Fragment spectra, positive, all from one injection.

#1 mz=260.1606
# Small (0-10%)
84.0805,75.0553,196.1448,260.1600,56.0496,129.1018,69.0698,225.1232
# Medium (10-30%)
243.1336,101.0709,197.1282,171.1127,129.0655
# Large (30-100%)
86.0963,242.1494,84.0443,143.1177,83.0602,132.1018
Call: C11H22N3O4+; most likely C11H21N3O4 as [M+H]+. No structure assigned. (p = 1.00). Retention time: 2.8 min.
Possible structures for C11H21N3O4 [M+H]+ (probability): Gln-Ile, CCC(C)C(NC(=O)C(N)CCC(N)=O)C(=O)O: 0.13 | Gln-Leu, CC(C)CC(NC(=O)C(N)CCC(N)=O)C(=O)O: 0.04 | none of these: 0.83
Peak formulas, by exact mass: 75.0553: C2H7N2O+ | 83.0602: C4H7N2+ | 84.0443: C4H6NO+ | 84.0805: C5H10N+ | 86.0963: C5H12N+ | 101.0709: C4H9N2O+ | 129.0655: C5H9N2O2+ | 132.1018: C6H14NO2+ | 143.1177: C7H15N2O+ | 171.1127: C8H15N2O2+ (C3H7NO2 lost) | 196.1448: C10H18N3O+ (CH2O2 + H2O lost) | 197.1282: C10H17N2O2+ (CH5NO2 lost) | 242.1494: C11H20N3O3+ (H2O lost) | 243.1336: C11H19N2O4+ (NH3 lost) | 260.1600: C11H22N3O4+ precursor

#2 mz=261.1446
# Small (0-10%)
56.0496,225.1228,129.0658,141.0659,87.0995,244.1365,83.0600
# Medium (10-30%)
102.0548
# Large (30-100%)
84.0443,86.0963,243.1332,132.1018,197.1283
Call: C11H21N2O5+; most likely C11H20N2O5 as [M+H]+. No structure assigned. Class: Carboxylic acids and derivatives. (p = 0.99). Retention time: 2.8 min.
Possible structures for C11H20N2O5 [M+H]+ (probability): glutamylisoleucine, CCC(C)C(NC(=O)C(N)CCC(=O)O)C(=O)O: 0.43 | Glu-Leu, CC(C)CC(NC(=O)C(N)CCC(=O)O)C(=O)O: 0.03 | gamma-Glu-Ile, CCC(C)C(NC(=O)CCC(N)C(=O)O)C(=O)O: 0.03 | none of these: 0.51
Peak formulas, by exact mass: 56.0496: C3H6N+ | 84.0443: C4H6NO+ | 86.0963: C5H12N+ | 102.0548: C4H8NO2+ | 129.0658: C5H9N2O2+ | 132.1018: C6H14NO2+ | 197.1283: C10H17N2O2+ (CH2O2 + H2O lost) | 225.1228: C11H17N2O3+ (2 H2O lost) | 243.1332: C11H19N2O4+ (H2O lost)

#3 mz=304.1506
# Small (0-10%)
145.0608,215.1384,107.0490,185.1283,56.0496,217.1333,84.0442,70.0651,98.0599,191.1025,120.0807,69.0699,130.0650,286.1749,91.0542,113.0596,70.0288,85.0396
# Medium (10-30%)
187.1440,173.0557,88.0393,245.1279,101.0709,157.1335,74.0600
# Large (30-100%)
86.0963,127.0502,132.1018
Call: C12H22N3O6+; most likely C12H21N3O6 as [M+H]+. No structure assigned. (p = 0.99). Retention time: 2.8 min.
Possible structures for C12H21N3O6 [M+H]+ (probability): Gly-Asp-Leu, CC(C)CC(NC(=O)C(CC(=O)O)NC(=O)CN)C(=O)O: 0.11 | Gly-Asp-Ile, CCC(C)C(NC(=O)C(CC(=O)O)NC(=O)CN)C(=O)O: 0.11 | none of these: 0.78
Peak formulas, by exact mass: 56.0496: C3H6N+ | 69.0699: C5H9+ | 70.0651: C4H8N+ | 74.0600: C3H8NO+ | 84.0442: C4H6NO+ | 86.0963: C5H12N+ | 88.0393: C3H6NO2+ | 98.0599: C5H8NO+ | 101.0709: C4H9N2O+ | 107.0490: C7H7O+ | 120.0807: C8H10N+ | 127.0502: C5H7N2O2+ | 130.0650: C9H8N+ | 132.1018: C6H14NO2+ | 145.0608: C5H9N2O3+ | 157.1335: C8H17N2O+ | 173.0557: C6H9N2O4+ | 185.1283: C9H17N2O2+ | 187.1440: C9H19N2O2+ | 191.1025: C7H15N2O4+ | 215.1384: C10H19N2O3+ (C2H3NO3 lost)

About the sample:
Organism: Mus musculus
Mass spectrometer: Q Exactive
Study: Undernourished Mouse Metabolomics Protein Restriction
